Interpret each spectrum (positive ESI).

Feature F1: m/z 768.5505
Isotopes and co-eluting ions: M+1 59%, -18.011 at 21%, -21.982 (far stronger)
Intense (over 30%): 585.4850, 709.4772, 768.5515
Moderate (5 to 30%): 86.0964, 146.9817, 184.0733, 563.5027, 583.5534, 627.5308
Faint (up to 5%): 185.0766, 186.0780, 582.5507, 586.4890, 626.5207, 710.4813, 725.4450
Composition C41H80NNaO8P+; not identified further. Class: Glycerophospholipids. Estimated probability 0.91. It comes off at 444 s. Collision energy 23.
Peaks:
86.0964 C5H12N+
146.9817 C2H5NaO4P+
563.5027 C36H67O4+
585.4850 C36H66NaO4+
627.5308 C39H72NaO4+
709.4772 C38H71NaO8P+ loss of C3H9N
768.5515 precursor

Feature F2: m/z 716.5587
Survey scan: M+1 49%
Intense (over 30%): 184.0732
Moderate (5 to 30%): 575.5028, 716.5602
Likely formula C40H78NO7P ([M+H]+, ion C40H79NO7P+). Estimated probability 0.95. It comes off at 439 s. Collision energy 23.
Peaks:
184.0732 C5H15NO4P+
575.5028 C37H67O4+
716.5602 precursor

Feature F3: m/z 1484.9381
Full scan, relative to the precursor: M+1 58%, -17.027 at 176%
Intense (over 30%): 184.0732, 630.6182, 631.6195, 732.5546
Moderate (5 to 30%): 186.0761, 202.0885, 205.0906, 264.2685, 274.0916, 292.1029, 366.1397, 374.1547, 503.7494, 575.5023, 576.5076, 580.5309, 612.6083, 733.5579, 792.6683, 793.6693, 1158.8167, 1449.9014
No annotation. It comes off at 425 s. Collision energy 23.

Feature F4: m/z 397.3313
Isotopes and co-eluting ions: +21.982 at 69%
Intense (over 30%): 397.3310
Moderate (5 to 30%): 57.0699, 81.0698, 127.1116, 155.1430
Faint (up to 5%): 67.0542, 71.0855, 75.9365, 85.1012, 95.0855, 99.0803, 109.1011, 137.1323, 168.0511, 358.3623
Composition C24H45O4+; not identified further. Estimated probability 0.99. It comes off at 432 s. Collision energy 23.
Peaks:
57.0699 C4H9+
67.0542 C5H7+
71.0855 C5H11+
81.0698 C6H9+
85.1012 C6H13+
95.0855 C7H11+
99.0803 C6H11O+
109.1011 C8H13+
127.1116 C8H15O+
137.1323 C10H17+
155.1430 C10H19O+
397.3310 precursor

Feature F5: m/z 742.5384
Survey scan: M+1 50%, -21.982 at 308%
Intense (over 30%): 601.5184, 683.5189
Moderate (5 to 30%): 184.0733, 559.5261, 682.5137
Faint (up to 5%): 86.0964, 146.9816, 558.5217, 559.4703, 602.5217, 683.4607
Composition C41H77NO8P+; not identified further. Estimated probability 0.99. It comes off at 436 s. Collision energy 23.
Peaks:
184.0733 C5H15NO4P+
601.5184 C39H69O4+

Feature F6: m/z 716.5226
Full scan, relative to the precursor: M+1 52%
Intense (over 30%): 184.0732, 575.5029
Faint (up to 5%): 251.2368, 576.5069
Composition C39H75NO8P+; not identified further. Class: Glycerophospholipids. Estimated probability 1.00. It comes off at 424 s. Collision energy 23.
Peaks:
184.0732 C5H15NO4P+
575.5029 C37H67O4+

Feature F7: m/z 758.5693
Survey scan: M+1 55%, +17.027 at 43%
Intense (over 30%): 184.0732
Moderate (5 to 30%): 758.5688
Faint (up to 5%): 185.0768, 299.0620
Likely formula C42H80NO8P ([M+H]+, ion C42H81NO8P+). Class: Glycerophospholipids. Estimated probability 0.98. It comes off at 424 s. Collision energy 23.
Peaks:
184.0732 C5H15NO4P+
758.5688 precursor

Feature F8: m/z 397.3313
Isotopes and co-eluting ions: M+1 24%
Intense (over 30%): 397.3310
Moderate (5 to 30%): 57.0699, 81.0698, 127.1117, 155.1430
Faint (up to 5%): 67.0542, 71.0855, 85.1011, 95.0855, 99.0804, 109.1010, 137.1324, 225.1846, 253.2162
Composition C24H45O4+; not identified further. Possibly formed in the source. Estimated probability 0.99. It comes off at 442 s. Collision energy 23.
Peaks:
57.0699 C4H9+
67.0542 C5H7+
71.0855 C5H11+
81.0698 C6H9+
85.1011 C6H13+
95.0855 C7H11+
99.0804 C6H11O+
109.1010 C8H13+
127.1117 C8H15O+
137.1324 C10H17+
155.1430 C10H19O+
225.1846 C14H25O2+
253.2162 C16H29O2+
397.3310 precursor

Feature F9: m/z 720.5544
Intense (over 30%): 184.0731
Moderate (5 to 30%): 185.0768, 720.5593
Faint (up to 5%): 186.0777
[M+H]+ of PC 31:0, C39H78NO8P. Estimated probability 0.95. It comes off at 443 s. Collision energy 23.
Peaks:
184.0731 C5H15NO4P+
720.5593 precursor

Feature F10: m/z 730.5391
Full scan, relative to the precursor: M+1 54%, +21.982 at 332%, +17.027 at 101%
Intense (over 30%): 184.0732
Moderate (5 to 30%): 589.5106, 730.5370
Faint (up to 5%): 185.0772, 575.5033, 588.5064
PC 32:2, C40H76NO8P, [M+H]+; phosphatidylcholine by its class-specific fragments. It comes off at 428 s. Collision energy 23.
Peaks:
184.0732 C5H15NO4P+
730.5370 precursor

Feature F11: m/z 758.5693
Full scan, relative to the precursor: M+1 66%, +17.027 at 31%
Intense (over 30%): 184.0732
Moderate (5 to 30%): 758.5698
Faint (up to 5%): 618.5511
Likely formula C42H80NO8P ([M+H]+, ion C42H81NO8P+). Estimated probability 0.97. It comes off at 444 s. Collision energy 23.
Peaks:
184.0732 C5H15NO4P+
758.5698 precursor

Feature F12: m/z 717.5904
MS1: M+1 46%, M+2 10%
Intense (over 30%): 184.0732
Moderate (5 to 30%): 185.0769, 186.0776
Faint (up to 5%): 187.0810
Likely formula C40H81N2O6P ([M+H]+, ion C40H82N2O6P+). Class: Sphingolipids. Estimated probability 0.99. It comes off at 422 s. Collision energy 23.
Peaks:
184.0732 C5H15NO4P+

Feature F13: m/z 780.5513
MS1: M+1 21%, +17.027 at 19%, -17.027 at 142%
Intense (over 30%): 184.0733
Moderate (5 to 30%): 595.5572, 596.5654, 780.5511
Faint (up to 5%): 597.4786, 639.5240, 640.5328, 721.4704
Composition C42H80NNaO8P+; not identified further. Another ion of the same compound would help confirm this. Estimated probability 0.97. It comes off at 420 s. Collision energy 23.

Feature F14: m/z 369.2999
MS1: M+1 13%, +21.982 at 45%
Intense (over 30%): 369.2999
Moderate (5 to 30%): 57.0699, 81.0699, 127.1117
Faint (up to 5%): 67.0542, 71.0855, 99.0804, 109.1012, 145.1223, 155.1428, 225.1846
Composition C22H41O4+; not identified further. Class: Fatty Acyls. Possibly formed in the source. Estimated probability 1.00. It comes off at 441 s. Collision energy 23.
Peaks:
57.0699 C4H9+
81.0699 C6H9+
99.0804 C6H11O+
109.1012 C8H13+
127.1117 C8H15O+
155.1428 C10H19O+
225.1846 C14H25O2+
369.2999 precursor

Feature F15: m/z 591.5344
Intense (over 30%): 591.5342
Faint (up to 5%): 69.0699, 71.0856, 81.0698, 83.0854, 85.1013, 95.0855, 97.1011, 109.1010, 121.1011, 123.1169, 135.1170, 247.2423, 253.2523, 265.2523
Likely formula C38H72O5 ([M+H-H2O]+, ion C38H71O4+). Class: Glycerolipids. Estimated probability 0.97. It comes off at 420 s. Collision energy 23.
Peaks:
69.0699 C5H9+
71.0856 C5H11+
81.0698 C6H9+
83.0854 C6H11+
85.1013 C6H13+
95.0855 C7H11+
97.1011 C7H13+
109.1010 C8H13+
121.1011 C9H13+
123.1169 C9H15+
135.1170 C10H15+
247.2423 C18H31+
253.2523 C17H33O+
265.2523 C18H33O+
591.5342 precursor

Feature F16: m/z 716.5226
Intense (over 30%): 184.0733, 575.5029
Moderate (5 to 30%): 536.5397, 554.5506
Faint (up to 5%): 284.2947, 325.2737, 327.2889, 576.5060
Composition C39H75NO8P+; not identified further. Estimated probability 0.99. It comes off at 435 s. Collision energy 23.
Peaks:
184.0733 C5H15NO4P+
536.5397 C35H70NO2+
554.5506 C35H72NO3+
575.5029 C37H67O4+

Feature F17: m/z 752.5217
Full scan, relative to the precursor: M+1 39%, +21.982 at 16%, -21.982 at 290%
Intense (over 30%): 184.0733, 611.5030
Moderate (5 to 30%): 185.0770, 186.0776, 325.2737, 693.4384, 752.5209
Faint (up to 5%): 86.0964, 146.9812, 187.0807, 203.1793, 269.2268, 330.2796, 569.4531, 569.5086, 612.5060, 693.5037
Composition C42H75NO8P+; not identified further. Estimated probability 0.97. It comes off at 421 s. Collision energy 23.
Peaks:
184.0733 C5H15NO4P+
325.2737 C20H37O3+
569.4531 C30H66O7P+
611.5030 C40H67O4+
752.5209 precursor

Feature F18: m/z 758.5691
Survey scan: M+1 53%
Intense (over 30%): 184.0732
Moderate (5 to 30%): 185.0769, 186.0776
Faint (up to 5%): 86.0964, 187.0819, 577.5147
PC 34:2, C42H80NO8P, [M+H]+; phosphatidylcholine by its class-specific fragments. Only the total of carbons and double bonds is known. It comes off at 434 s. Collision energy 23.
Peaks:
184.0732 C5H15NO4P+

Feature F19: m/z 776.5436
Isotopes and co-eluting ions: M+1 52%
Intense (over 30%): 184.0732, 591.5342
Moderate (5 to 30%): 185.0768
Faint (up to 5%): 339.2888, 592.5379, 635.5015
[M+H]+ of PS 35:1, C41H78NO10P (rule-based lipid annotation). It comes off at 429 s. Collision energy 23.
Peaks:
591.5342 C38H71O4+

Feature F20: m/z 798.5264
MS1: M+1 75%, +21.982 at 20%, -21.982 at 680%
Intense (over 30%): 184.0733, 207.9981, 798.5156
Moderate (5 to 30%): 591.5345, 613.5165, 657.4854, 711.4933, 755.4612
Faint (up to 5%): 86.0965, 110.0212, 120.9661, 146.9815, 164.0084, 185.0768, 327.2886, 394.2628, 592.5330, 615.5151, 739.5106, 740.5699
Likely formula C41H78NO10P ([M+Na]+, ion C41H78NNaO10P+). Class: Glycerophospholipids. Estimated probability 0.96. It comes off at 422 s. Collision energy 23.
Peaks:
207.9981 C3H8NNaO6P+
591.5345 C38H71O4+
613.5165 C38H70NaO4+
657.4854 C37H70O7P+
711.4933 C38H73NaO8P+ loss of C3H5NO2

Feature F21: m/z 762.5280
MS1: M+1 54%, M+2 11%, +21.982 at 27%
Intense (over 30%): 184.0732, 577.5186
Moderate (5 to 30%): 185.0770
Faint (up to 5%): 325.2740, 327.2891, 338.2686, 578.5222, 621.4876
Fragments are those of a phosphatidylserine. Mass fits PS 34:1, C40H76NO10P, as [M+H]+. It comes off at 416 s. Collision energy 23.
Peaks:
577.5186 C37H69O4+

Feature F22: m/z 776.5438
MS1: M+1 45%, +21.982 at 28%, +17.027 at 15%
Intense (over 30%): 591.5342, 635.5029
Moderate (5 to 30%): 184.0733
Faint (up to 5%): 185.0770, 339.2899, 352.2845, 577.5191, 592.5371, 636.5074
Level 3: PS 35:1 | C41H78NO10P | [M+H]+. It comes off at 419 s. Collision energy 23.
Peaks:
591.5342 C38H71O4+
635.5029 C38H70NO4P+•

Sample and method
Sample origin: Homo sapiens
Acquired on: Thermo Orbitrap Exploris 240
Preparation in this study: Cells washed with PBS, scraped in cold 50% methanol, lipids extracted twice with chloroform, dried, resuspended in methanol:chloroform:isopropanol 1:1:1; reverse-phase C18 UHPLC, Orbitrap Exploris 240, positive mode, full scan with dd-MS2.
Strain: HFF-hTERT fibroblasts
Material: cultured fibroblast cells
Time: 72 hours post infection
Treatment: HCMV infection (TB40/E-GFP)
Study: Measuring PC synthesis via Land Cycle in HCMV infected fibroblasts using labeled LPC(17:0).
